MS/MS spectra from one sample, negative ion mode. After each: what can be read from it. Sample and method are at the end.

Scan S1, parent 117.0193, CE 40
59.014 → 21 <C2H3O2- loss of C2H2O2>
71.050 → 8
72.009 → 3
73.030 → 100 <C3H5O2- loss of CO2>
74.025 → 9
75.009 → 12 <C2H3O3- loss of C2H2O>
99.009 → 9 <C4H3O3- loss of H2O>
117.019 → 30 <C4H5O4- (precursor)>
Result: Composition C4H5O4-; not identified further. Estimated probability 1.00. tR 3.5 min.

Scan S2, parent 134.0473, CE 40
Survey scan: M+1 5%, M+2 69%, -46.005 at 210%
72.017 → 3
92.025 → 3 <C4H2N3- loss of CH2N2>
107.036 → 13 <C4H3N4- loss of HCN>
134.047 → 100 <C5H4N5- (precursor)>
Result: Composition C5H4N5-; not identified further. Estimated probability 1.00. tR 3.5 min.

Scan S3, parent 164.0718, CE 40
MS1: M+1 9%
61.013 → 3
72.009 → 37 <C2H2NO2- loss of C7H8>
91.055 → 4 <C7H7- loss of C2H3NO2>
103.055 → 35 <C8H7- loss of CH3NO2>
147.045 → 100 <C9H7O2- loss of NH3>
164.072 → 35 <C9H10NO2- (precursor)>
Result: Phenylalanine, NC(Cc1ccccc1)C(=O)O or a close isomer (C9H11NO2, [M-H]-). Class: Carboxylic acids and derivatives. Estimated probability 0.95. tR 3.5 min.
Possible structures for C9H11NO2 [M-H]- (probability): 48% Phenylalanine, NC(Cc1ccccc1)C(=O)O; 52% not listed

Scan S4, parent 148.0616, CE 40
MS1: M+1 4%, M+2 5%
53.031 → 3
59.014 → 4 <C2H3O2- loss of C3H7NO2>
60.931 → 3
61.966 → 3
70.030 → 79 <C3H4NO- loss of C2H6O3>
72.046 → 27 <C3H6NO- loss of C2H4O3>
86.025 → 18 <C3H4NO2- loss of C2H6O2>
88.041 → 18 <C3H6NO2- loss of C2H4O2>
100.040 → 9 <C4H6NO2- loss of CH4O2>
120.067 → 100 <C4H10NO3- loss of CO>
130.051 → 10 <C5H8NO3- loss of H2O>
148.062 → 18 <C5H10NO4- (precursor)>
Result: Composition C5H10NO4-; not identified further. Estimated probability 1.00. tR 3.6 min.

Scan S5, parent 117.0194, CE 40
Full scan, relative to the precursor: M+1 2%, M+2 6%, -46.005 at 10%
59.014 → 15 <C2H3O2- loss of C2H2O2>
71.050 → 9
72.009 → 5
73.030 → 100 <C3H5O2- loss of CO2>
74.025 → 10
75.009 → 11 <C2H3O3- loss of C2H2O>
99.009 → 8 <C4H3O3- loss of H2O>
109.983 → 2
117.019 → 36 <C4H5O4- (precursor)>
Result: Composition C4H5O4-; not identified further. Estimated probability 1.00. tR 3.7 min.

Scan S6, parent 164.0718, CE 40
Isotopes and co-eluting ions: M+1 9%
51.012 → 3
72.009 → 25 <C2H2NO2- loss of C7H8>
72.098 → 4
86.054 → 4
103.055 → 38 <C8H7- loss of CH3NO2>
114.075 → 4
147.045 → 100 <C9H7O2- loss of NH3>
164.072 → 39 <C9H10NO2- (precursor)>
Result: Phenylalanine, NC(Cc1ccccc1)C(=O)O or a close isomer (C9H11NO2, [M-H]-). Class: Carboxylic acids and derivatives. Estimated probability 0.93. tR 3.7 min.
Possible structures for C9H11NO2 [M-H]- (probability): 47% Phenylalanine, NC(Cc1ccccc1)C(=O)O; 53% not listed

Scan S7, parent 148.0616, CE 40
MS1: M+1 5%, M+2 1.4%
70.030 → 83 <C3H4NO- loss of C2H6O3>
72.046 → 33 <C3H6NO- loss of C2H4O3>
86.025 → 15 <C3H4NO2- loss of C2H6O2>
88.041 → 13 <C3H6NO2- loss of C2H4O2>
100.040 → 9 <C4H6NO2- loss of CH4O2>
103.989 → 5
120.067 → 100 <C4H10NO3- loss of CO>
130.051 → 12 <C5H8NO3- loss of H2O>
148.062 → 20 <C5H10NO4- (precursor)>
Result: Composition C5H10NO4-; not identified further. Estimated probability 1.00. tR 3.8 min.

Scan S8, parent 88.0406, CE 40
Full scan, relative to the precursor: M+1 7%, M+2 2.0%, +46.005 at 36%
54.973 → 2
55.009 → 2
59.014 → 2 <C2H3O2- loss of CH3N>
71.014 → 6 <C3H3O2- loss of NH3>
88.041 → 100 <C3H6NO2- (precursor)>
Result: Ion C3H6NO2-, likely [M-H]- of C3H7NO2; structure open. Estimated probability 0.90. tR 3.8 min.
Possible structures for C3H7NO2 [M-H]- (probability): 48% beta-Alanine, NCCC(=O)O; 3% Alanine, CC(N)C(=O)O; 49% not listed

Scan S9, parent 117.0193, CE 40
59.014 → 19 <C2H3O2- loss of C2H2O2>
71.050 → 8
72.009 → 5
73.030 → 100 <C3H5O2- loss of CO2>
74.025 → 9
75.009 → 18 <C2H3O3- loss of C2H2O>
75.029 → 2
89.024 → 3
99.009 → 12 <C4H3O3- loss of H2O>
117.019 → 33 <C4H5O4- (precursor)>
Result: Ion C4H5O4-, likely [M-H]- of C4H6O4; structure open. Estimated probability 1.00. tR 3.9 min.
Possible structures for C4H6O4 [M-H]- (probability): 36% Succinic acid, O=C(O)CCC(=O)O; 64% not listed

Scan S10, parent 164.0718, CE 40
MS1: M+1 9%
50.924 → 3
72.009 → 31 <C2H2NO2- loss of C7H8>
77.057 → 3
93.035 → 10 <C6H5O- loss of C3H5NO>
103.055 → 28 <C8H7- loss of CH3NO2>
147.045 → 100 <C9H7O2- loss of NH3>
164.072 → 34 <C9H10NO2- (precursor)>
Result: Phenylalanine, NC(Cc1ccccc1)C(=O)O or a close isomer (C9H11NO2, [M-H]-). Class: Carboxylic acids and derivatives. Estimated probability 0.94. tR 3.9 min.
Possible structures for C9H11NO2 [M-H]- (probability): 48% Phenylalanine, NC(Cc1ccccc1)C(=O)O; 52% not listed

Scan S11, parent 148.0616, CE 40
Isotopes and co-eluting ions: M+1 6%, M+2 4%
70.030 → 79 <C3H4NO- loss of C2H6O3>
72.046 → 20 <C3H6NO- loss of C2H4O3>
86.025 → 18 <C3H4NO2- loss of C2H6O2>
88.041 → 13 <C3H6NO2- loss of C2H4O2>
89.994 → 3
100.040 → 13 <C4H6NO2- loss of CH4O2>
120.067 → 100 <C4H10NO3- loss of CO>
130.051 → 9 <C5H8NO3- loss of H2O>
148.062 → 12 <C5H10NO4- (precursor)>
Result: Composition C5H10NO4-; not identified further. Estimated probability 1.00. tR 4.0 min.

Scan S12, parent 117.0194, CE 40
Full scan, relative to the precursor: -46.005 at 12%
59.014 → 20 <C2H3O2- loss of C2H2O2>
71.050 → 12
72.009 → 4
73.030 → 100 <C3H5O2- loss of CO2>
74.025 → 9
75.009 → 16 <C2H3O3- loss of C2H2O>
89.025 → 3
99.009 → 6 <C4H3O3- loss of H2O>
115.039 → 3
117.019 → 28 <C4H5O4- (precursor)>
Result: Composition C4H5O4-; not identified further. Estimated probability 1.00. tR 4.1 min.

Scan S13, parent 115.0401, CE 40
59.014 → 6 <C2H3O2- loss of C3H4O>
66.071 → 4
71.014 → 100 <C3H3O2- loss of C2H4O>
71.050 → 10 <C4H7O- loss of CO2>
72.045 → 7
73.041 → 9
74.025 → 35
98.025 → 4
106.074 → 3
115.040 → 18 <C5H7O3- (precursor)>
Result: Composition C5H7O3-; not identified further. Estimated probability 1.00. tR 4.1 min.

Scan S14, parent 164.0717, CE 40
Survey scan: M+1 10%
69.087 → 4
72.009 → 30 <C2H2NO2- loss of C7H8>
91.055 → 4 <C7H7- loss of C2H3NO2>
93.035 → 9 <C6H5O- loss of C3H5NO>
103.055 → 33 <C8H7- loss of CH3NO2>
113.913 → 4
147.045 → 100 <C9H7O2- loss of NH3>
164.072 → 38 <C9H10NO2- (precursor)>
Result: Phenylalanine, NC(Cc1ccccc1)C(=O)O or a close isomer (C9H11NO2, [M-H]-). Class: Carboxylic acids and derivatives. Estimated probability 0.94. tR 4.1 min.
Possible structures for C9H11NO2 [M-H]- (probability): 48% Phenylalanine, NC(Cc1ccccc1)C(=O)O; 52% not listed

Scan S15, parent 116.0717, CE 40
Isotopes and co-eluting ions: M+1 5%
73.029 → 5 <C3H5O2- loss of C2H5N>
74.025 → 5 <C2H4NO2- loss of C3H6>
111.987 → 2
116.072 → 100 <C5H10NO2- (precursor)>
Result: Composition C5H10NO2-; not identified further. Estimated probability 0.98. tR 4.2 min.

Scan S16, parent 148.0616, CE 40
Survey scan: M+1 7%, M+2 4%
59.014 → 5 <C2H3O2- loss of C3H7NO2>
61.988 → 6
70.030 → 85 <C3H4NO- loss of C2H6O3>
72.046 → 35 <C3H6NO- loss of C2H4O3>
86.025 → 13 <C3H4NO2- loss of C2H6O2>
88.041 → 12 <C3H6NO2- loss of C2H4O2>
100.041 → 14 <C4H6NO2- loss of CH4O2>
118.019 → 4
120.067 → 100 <C4H10NO3- loss of CO>
130.051 → 8 <C5H8NO3- loss of H2O>
148.062 → 16 <C5H10NO4- (precursor)>
Result: Composition C5H10NO4-; not identified further. Estimated probability 1.00. tR 4.2 min.

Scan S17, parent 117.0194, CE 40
54.975 → 2
59.014 → 18 <C2H3O2- loss of C2H2O2>
71.050 → 11
72.009 → 6
73.030 → 100 <C3H5O2- loss of CO2>
74.025 → 10
75.009 → 14 <C2H3O3- loss of C2H2O>
89.025 → 3
91.936 → 2
99.009 → 9 <C4H3O3- loss of H2O>
117.019 → 31 <C4H5O4- (precursor)>
Result: Composition C4H5O4-; not identified further. Estimated probability 1.00. tR 4.3 min.

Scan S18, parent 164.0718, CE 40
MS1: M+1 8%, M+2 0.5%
72.009 → 34 <C2H2NO2- loss of C7H8>
91.056 → 5 <C7H7- loss of C2H3NO2>
102.986 → 3
103.055 → 31 <C8H7- loss of CH3NO2>
119.051 → 3
147.045 → 100 <C9H7O2- loss of NH3>
164.072 → 33 <C9H10NO2- (precursor)>
Result: Phenylalanine, NC(Cc1ccccc1)C(=O)O or a close isomer (C9H11NO2, [M-H]-). Class: Carboxylic acids and derivatives. Estimated probability 0.95. tR 4.3 min.
Possible structures for C9H11NO2 [M-H]- (probability): 48% Phenylalanine, NC(Cc1ccccc1)C(=O)O; 52% not listed

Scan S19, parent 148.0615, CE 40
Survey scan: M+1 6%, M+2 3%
61.988 → 6
70.030 → 76 <C3H4NO- loss of C2H6O3>
72.046 → 26 <C3H6NO- loss of C2H4O3>
86.025 → 16 <C3H4NO2- loss of C2H6O2>
88.041 → 13 <C3H6NO2- loss of C2H4O2>
100.040 → 14 <C4H6NO2- loss of CH4O2>
120.067 → 100 <C4H10NO3- loss of CO>
130.051 → 9 <C5H8NO3- loss of H2O>
148.062 → 13 <C5H10NO4- (precursor)>
Result: Composition C5H10NO4-; not identified further. Estimated probability 1.00. tR 4.4 min.

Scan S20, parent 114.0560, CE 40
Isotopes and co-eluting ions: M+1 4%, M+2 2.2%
71.014 → 14 <C3H3O2- loss of C2H5N>
71.050 → 4 <C4H7O- loss of HNCO>
72.009 → 3 <C2H2NO2- loss of C3H6>
86.025 → 2 <C3H4NO2- loss of C2H4>
114.056 → 100 <C5H8NO2- (precursor)>
Result: Ion C5H8NO2-, likely [M-H]- of C5H9NO2; structure open. Estimated probability 0.93. tR 4.4 min.
Possible structures for C5H9NO2 [M-H]- (probability): 7% 3-aminocyclobutane-1-carboxylic acid, NC1CC(C(=O)O)C1; 5% 4-methylazetidine-2-carboxylic acid, CC1CC(C(=O)O)N1; 4% 1-methylazetidine-2-carboxylic acid, CN1CCC1C(=O)O; 4% 2-aminocyclobutane-1-carboxylic acid, NC1CCC1C(=O)O; 80% not listed

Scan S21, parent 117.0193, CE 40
59.014 → 20 <C2H3O2- loss of C2H2O2>
71.050 → 11
72.009 → 7
73.030 → 100 <C3H5O2- loss of CO2>
74.025 → 11
75.009 → 13 <C2H3O3- loss of C2H2O>
89.025 → 4
99.009 → 9 <C4H3O3- loss of H2O>
117.019 → 32 <C4H5O4- (precursor)>
Result: Composition C4H5O4-; not identified further. Estimated probability 1.00. tR 4.5 min.

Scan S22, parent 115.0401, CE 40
59.014 → 10 <C2H3O2- loss of C3H4O>
65.943 → 7
71.014 → 100 <C3H3O2- loss of C2H4O>
71.050 → 22 <C4H7O- loss of CO2>
72.045 → 8
73.041 → 20
74.025 → 60
115.040 → 30 <C5H7O3- (precursor)>
Result: Composition C5H7O3-; not identified further. Estimated probability 1.00. tR 4.5 min.

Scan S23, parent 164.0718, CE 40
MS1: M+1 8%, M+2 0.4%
72.009 → 30 <C2H2NO2- loss of C7H8>
75.962 → 3
91.055 → 7 <C7H7- loss of C2H3NO2>
103.055 → 33 <C8H7- loss of CH3NO2>
120.046 → 3
147.045 → 100 <C9H7O2- loss of NH3>
164.072 → 34 <C9H10NO2- (precursor)>
Result: Phenylalanine, NC(Cc1ccccc1)C(=O)O or a close isomer (C9H11NO2, [M-H]-). Class: Carboxylic acids and derivatives. Estimated probability 0.95. tR 4.5 min.
Possible structures for C9H11NO2 [M-H]- (probability): 48% Phenylalanine, NC(Cc1ccccc1)C(=O)O; 52% not listed

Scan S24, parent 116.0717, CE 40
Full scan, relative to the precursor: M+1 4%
67.027 → 2
73.030 → 7 <C3H5O2- loss of C2H5N>
74.025 → 6 <C2H4NO2- loss of C3H6>
116.072 → 100 <C5H10NO2- (precursor)>
Result: Composition C5H10NO2-; not identified further. Estimated probability 0.98. tR 4.5 min.

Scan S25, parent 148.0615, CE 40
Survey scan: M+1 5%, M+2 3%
66.021 → 3
69.033 → 3
70.030 → 80 <C3H4NO- loss of C2H6O3>
72.046 → 21 <C3H6NO- loss of C2H4O3>
86.025 → 18 <C3H4NO2- loss of C2H6O2>
88.041 → 13 <C3H6NO2- loss of C2H4O2>
100.040 → 12 <C4H6NO2- loss of CH4O2>
120.067 → 100 <C4H10NO3- loss of CO>
130.051 → 10 <C5H8NO3- loss of H2O>
148.062 → 17 <C5H10NO4- (precursor)>
Result: Composition C5H10NO4-; not identified further. Estimated probability 1.00. tR 4.6 min.

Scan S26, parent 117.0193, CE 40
51.952 → 2
59.014 → 19 <C2H3O2- loss of C2H2O2>
71.050 → 9
72.009 → 3
73.030 → 100 <C3H5O2- loss of CO2>
74.025 → 6
75.009 → 16 <C2H3O3- loss of C2H2O>
75.028 → 3
99.009 → 10 <C4H3O3- loss of H2O>
117.020 → 36 <C4H5O4- (precursor)>
Result: Composition C4H5O4-; not identified further. Estimated probability 1.00. tR 4.7 min.

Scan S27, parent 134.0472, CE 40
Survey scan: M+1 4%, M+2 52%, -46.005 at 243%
52.914 → 3
78.107 → 3
80.966 → 4
91.055 → 9
92.025 → 4 <C4H2N3- loss of CH2N2>
107.036 → 14 <C4H3N4- loss of HCN>
134.047 → 100 <C5H4N5- (precursor)>
Result: Composition C5H4N5-; not identified further. Estimated probability 0.98. tR 4.7 min.

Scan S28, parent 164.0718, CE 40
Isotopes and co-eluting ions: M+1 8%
71.024 → 4
72.009 → 29 <C2H2NO2- loss of C7H8>
91.056 → 6 <C7H7- loss of C2H3NO2>
103.055 → 34 <C8H7- loss of CH3NO2>
144.887 → 3
147.045 → 100 <C9H7O2- loss of NH3>
164.072 → 32 <C9H10NO2- (precursor)>
Result: Phenylalanine, NC(Cc1ccccc1)C(=O)O or a close isomer (C9H11NO2, [M-H]-). Class: Carboxylic acids and derivatives. Estimated probability 0.95. tR 4.7 min.
Possible structures for C9H11NO2 [M-H]- (probability): 48% Phenylalanine, NC(Cc1ccccc1)C(=O)O; 52% not listed

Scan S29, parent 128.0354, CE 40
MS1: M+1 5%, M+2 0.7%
53.965 → 3
82.084 → 3
85.030 → 12 <C4H5O2- loss of HNCO>
86.935 → 2
128.035 → 100 <C5H6NO3- (precursor)>
Result: Composition C5H6NO3-; not identified further. Estimated probability 0.92. tR 4.8 min.

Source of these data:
Sample origin: Mus musculus
Instrument: Thermo Q Exactive Orbitrap
Study design: Untargeted metabolomics of mouse tumor antigen-specific OT-1 T cells with chronic ATF4 expression, comparing two genotypes with four biological replicates each. The study examines how sustained ATF4 activity alters T cell mitochondrial and TCA cycle metabolism.
Preparation in this study: T cells washed with saline, extracted in 80% methanol with three freeze-thaw cycles, overnight at -20 C; supernatant analysed by HILIC (XBridge Amide) LC-MS/MS on Q Exactive Orbitrap, polarity switching.
Sample metadata: extract: 80% methanol; material: T cells; chromatography: HILIC; XBridge Amide (100 x 4.6mm,3.5um)
